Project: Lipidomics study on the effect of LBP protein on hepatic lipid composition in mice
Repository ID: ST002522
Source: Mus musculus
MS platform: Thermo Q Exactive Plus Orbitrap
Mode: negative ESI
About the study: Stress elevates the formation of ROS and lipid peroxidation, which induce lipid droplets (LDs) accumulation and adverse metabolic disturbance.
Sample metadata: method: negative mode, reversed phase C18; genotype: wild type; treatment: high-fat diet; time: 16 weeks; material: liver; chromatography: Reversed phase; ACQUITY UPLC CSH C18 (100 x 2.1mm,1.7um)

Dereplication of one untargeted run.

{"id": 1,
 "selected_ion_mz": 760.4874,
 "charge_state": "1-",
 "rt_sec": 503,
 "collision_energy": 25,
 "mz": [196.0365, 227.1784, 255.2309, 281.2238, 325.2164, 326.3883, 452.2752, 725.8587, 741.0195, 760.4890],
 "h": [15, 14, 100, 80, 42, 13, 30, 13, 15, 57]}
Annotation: Peaks explained: 452.2752 C21H43NO7P-, 281.2238 C14H34O3P-, 255.2309 C16H31O2-. C43H71NO8P-; most likely C43H72NO8P as [M-H]-. No structure assigned. Estimated probability 0.95.

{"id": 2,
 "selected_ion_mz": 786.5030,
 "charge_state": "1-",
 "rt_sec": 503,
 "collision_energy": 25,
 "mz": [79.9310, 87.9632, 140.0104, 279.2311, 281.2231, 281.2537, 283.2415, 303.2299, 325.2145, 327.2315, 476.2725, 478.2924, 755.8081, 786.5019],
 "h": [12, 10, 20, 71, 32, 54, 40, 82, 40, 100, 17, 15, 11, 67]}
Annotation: Fragment formulas: 303.2299 C20H31O2-, 283.2415 C21H31-, 279.2311 C18H31O2-. [M-H]- of PE 40:8, C45H74NO8P (rule-based lipid annotation). Only the total of carbons and double bonds is known.

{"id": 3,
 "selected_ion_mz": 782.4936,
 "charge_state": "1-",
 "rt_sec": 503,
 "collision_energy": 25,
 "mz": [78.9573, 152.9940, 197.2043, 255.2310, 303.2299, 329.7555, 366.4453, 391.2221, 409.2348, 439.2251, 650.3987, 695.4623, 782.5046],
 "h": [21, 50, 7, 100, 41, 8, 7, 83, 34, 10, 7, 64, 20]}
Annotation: Peaks explained: 650.3987 C32H61NO10P-, 409.2348 C26H33O4-, 391.2221 C19H36O6P-, 303.2299 C20H31O2-, 255.2310 C16H31O2-, 152.9940 C3H6O5P-. Level 3: PS 16:0_20:4 | C42H74NO10P | [M-H]-. Chain lengths come from the fragments; sn-positions and double-bond positions are open.

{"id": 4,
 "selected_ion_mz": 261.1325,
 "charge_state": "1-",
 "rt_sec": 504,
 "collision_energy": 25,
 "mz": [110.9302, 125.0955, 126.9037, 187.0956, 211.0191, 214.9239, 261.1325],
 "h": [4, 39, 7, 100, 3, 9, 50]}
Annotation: Fragment formulas: 187.0956 C9H15O4-, 125.0955 C8H13O-. Ion formula C12H21O6-; adduct and structure open. Estimated probability 1.00.

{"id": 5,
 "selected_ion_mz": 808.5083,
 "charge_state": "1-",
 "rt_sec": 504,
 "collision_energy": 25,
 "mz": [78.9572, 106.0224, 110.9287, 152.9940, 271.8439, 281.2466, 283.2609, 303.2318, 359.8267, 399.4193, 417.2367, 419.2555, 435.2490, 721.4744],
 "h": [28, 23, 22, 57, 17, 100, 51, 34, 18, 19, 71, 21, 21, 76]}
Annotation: Peaks explained: 721.4744 C41H70O8P-, 281.2466 C18H33O2-. phosphatidylserine; PS 18:1_20:4; C44H76NO10P; [M-H]-. Double-bond positions are not determined.

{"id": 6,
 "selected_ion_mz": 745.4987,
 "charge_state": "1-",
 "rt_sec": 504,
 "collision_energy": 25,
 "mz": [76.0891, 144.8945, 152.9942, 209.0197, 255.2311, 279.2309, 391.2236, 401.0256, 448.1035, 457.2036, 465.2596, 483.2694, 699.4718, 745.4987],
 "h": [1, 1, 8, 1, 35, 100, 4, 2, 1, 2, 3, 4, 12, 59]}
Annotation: Fragments: 279.2309 C18H31O2-, 255.2311 C16H31O2-, 152.9942 C3H6O5P-. PG 16:0_18:2, C40H75O10P, [M-H]-; phosphatidylglycerol (or its isomer BMP) by its class-specific fragments.

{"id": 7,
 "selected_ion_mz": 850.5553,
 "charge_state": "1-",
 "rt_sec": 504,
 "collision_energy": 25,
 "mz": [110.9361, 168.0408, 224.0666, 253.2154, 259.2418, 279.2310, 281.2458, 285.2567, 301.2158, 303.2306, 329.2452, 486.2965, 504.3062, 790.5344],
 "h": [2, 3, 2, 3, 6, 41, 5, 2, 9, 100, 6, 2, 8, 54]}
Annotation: Assigned ions: 790.5344 C45H77NO8P-, 303.2306 C20H31O2-, 301.2158 C20H29O2-, 279.2310 C18H31O2-. PC 18:2_20:4, C46H80NO8P, [M+HCOO]-; phosphatidylcholine by its class-specific fragments.

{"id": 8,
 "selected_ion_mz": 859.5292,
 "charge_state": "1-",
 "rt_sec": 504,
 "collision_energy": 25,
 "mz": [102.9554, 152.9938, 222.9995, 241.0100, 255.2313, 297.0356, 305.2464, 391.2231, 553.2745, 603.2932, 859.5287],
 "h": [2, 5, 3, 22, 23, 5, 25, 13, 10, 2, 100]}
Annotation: Peaks explained: 553.2745 C25H46O11P-, 391.2231 C19H36O6P-, 305.2464 C20H33O2-, 297.0356 C9H14O9P-, 255.2313 C16H31O2-, 241.0100 C6H10O8P-. Level 3: PI 16:0_20:3 | C45H81O13P | [M-H]-.

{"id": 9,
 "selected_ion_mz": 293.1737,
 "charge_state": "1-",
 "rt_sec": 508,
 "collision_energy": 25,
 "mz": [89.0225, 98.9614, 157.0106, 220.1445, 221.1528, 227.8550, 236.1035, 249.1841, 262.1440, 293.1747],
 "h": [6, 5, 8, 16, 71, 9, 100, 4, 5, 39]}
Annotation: Fragment formulas: 249.1841 C16H25O2-, 221.1528 C14H21O2-. C17H25O4-; most likely C17H26O4 as [M-H]-. No structure assigned. Estimated probability 0.97.
Structure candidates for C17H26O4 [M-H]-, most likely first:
- 0.36 CC(C)(C)C1=CC(O)(CCC(=O)O)C=C(C(C)(C)C)C1=O
- 0.04 CCOC(=O)C1=CC(O)(C(C)(C)C)C(=O)C(C(C)(C)C)=C1
- 0.04 (3,5-ditert-butyl-4-hydroxyphenyl) 3-hydroxypropanoate, CC(C)(C)c1cc(OC(=O)CCO)cc(C(C)(C)C)c1O
- 0.56 not listed

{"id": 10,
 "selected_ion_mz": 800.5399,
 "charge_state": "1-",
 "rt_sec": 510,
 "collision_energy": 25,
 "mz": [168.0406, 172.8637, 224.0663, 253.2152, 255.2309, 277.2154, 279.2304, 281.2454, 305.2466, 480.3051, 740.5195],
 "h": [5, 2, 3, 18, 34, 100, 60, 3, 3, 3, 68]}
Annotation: Fragment formulas: 740.5195 C41H75NO8P-, 279.2304 C18H31O2-, 277.2154 C18H29O2-, 255.2309 C16H31O2-, 253.2152 C16H29O2-. phosphatidylcholine; PC 34:3; C42H78NO8P; [M+HCOO]-.

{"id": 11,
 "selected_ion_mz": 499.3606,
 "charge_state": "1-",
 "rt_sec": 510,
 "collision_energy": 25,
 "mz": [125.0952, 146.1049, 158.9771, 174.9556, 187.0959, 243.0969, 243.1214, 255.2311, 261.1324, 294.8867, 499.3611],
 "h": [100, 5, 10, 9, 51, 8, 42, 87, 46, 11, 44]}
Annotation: Fragment formulas: 261.1324 C12H21O6-, 255.2311 C16H31O2-, 187.0959 C9H15O4-, 125.0952 C8H13O-. Ion formula C28H51O7-; adduct and structure open. Estimated probability 1.00.

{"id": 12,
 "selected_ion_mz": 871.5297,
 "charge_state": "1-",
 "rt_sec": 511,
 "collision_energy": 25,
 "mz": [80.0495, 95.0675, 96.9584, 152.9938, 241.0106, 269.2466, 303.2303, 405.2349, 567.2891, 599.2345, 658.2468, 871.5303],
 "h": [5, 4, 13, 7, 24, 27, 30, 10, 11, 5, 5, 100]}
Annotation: Assigned ions: 303.2303 C20H31O2-, 269.2466 C17H33O2-, 241.0106 C6H10O8P-. [M-H]- of PI 17:0_20:4, C46H81O13P (rule-based lipid annotation).

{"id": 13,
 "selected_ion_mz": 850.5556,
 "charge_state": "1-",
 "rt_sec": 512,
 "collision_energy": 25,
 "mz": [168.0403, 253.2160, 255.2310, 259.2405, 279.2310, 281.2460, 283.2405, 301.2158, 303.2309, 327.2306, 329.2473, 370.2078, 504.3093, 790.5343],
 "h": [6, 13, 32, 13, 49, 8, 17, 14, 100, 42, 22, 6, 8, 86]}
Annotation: Fragment formulas: 790.5343 C45H77NO8P-, 327.2306 C22H31O2-, 303.2309 C20H31O2-, 279.2310 C18H31O2-. Level 3: PC 38:6 | C46H80NO8P | [M+HCOO]-.

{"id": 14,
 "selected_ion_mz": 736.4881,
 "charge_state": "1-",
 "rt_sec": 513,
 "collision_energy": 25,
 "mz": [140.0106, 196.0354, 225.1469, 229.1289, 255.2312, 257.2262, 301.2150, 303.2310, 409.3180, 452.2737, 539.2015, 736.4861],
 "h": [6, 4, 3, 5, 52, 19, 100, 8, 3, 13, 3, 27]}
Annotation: Fragments: 301.2150 C20H29O2-, 255.2312 C16H31O2-. Head-group and chain ions give phosphatidylethanolamine: PE 16:0_20:5, C41H72NO8P, [M-H]-.

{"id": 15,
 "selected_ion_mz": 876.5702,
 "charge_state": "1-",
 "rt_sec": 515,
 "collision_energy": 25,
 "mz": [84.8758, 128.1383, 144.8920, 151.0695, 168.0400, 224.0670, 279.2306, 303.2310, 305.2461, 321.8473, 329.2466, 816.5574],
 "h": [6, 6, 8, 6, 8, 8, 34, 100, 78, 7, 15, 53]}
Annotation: Assigned ions: 329.2466 C22H33O2-, 305.2461 C20H33O2-, 303.2310 C20H31O2-, 279.2306 C18H31O2-, 224.0670 C7H15NO5P-. C49H83NO10P-; most likely C48H82NO8P as [M+HCOO]-. No structure assigned. Estimated probability 0.98.

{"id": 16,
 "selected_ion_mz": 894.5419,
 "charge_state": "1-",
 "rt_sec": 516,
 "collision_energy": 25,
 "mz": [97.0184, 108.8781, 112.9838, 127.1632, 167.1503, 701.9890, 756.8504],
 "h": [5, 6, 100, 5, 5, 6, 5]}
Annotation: Unassigned.

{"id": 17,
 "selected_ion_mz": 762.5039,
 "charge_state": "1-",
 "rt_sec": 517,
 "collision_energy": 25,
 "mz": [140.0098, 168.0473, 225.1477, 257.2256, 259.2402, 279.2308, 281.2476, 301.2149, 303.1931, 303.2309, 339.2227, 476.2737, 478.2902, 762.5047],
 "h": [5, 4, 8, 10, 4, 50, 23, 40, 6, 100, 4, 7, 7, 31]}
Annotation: Peaks explained: 303.2309 C20H31O2-, 301.2149 C20H29O2-, 279.2308 C18H31O2-, 257.2256 C19H29-. [M-H]- of PE 38:6, C43H74NO8P (rule-based lipid annotation).

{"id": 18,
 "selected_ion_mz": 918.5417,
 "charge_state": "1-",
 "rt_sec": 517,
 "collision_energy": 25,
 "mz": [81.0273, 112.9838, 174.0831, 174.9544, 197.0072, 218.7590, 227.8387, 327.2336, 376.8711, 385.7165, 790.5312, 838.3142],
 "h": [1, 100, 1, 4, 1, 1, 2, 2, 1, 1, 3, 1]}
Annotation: Ion formula C48H82NNaO12P-; adduct and structure open. This ion alone may not settle the call. Estimated probability 0.94.

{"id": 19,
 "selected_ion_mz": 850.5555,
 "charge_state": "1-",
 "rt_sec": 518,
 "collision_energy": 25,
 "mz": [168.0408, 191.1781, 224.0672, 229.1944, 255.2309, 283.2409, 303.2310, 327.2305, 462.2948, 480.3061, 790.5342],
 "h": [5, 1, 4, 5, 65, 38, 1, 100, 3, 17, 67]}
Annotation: Main product ions: 790.5342 C45H77NO8P-, 327.2305 C22H31O2-. Fragments are those of a phosphatidylcholine. Mass fits PC 16:0_22:6, C46H80NO8P, as [M+HCOO]-.

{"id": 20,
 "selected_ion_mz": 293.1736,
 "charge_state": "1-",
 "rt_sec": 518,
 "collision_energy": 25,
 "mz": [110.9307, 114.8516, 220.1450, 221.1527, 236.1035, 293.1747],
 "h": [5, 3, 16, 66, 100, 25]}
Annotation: C17H25O4-; most likely C17H26O4 as [M-H]-. No structure assigned. Estimated probability 0.99.
Structure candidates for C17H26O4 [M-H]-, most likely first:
- 0.18 CC(C)(C)C1=CC(O)(CCC(=O)O)C=C(C(C)(C)C)C1=O
- 0.04 CCOC(=O)C1=CC(O)(C(C)(C)C)C(=O)C(C(C)(C)C)=C1
- 0.04 (3,5-ditert-butyl-4-hydroxyphenyl) 3-hydroxypropanoate, CC(C)(C)c1cc(OC(=O)CCO)cc(C(C)(C)C)c1O
- 0.74 not listed
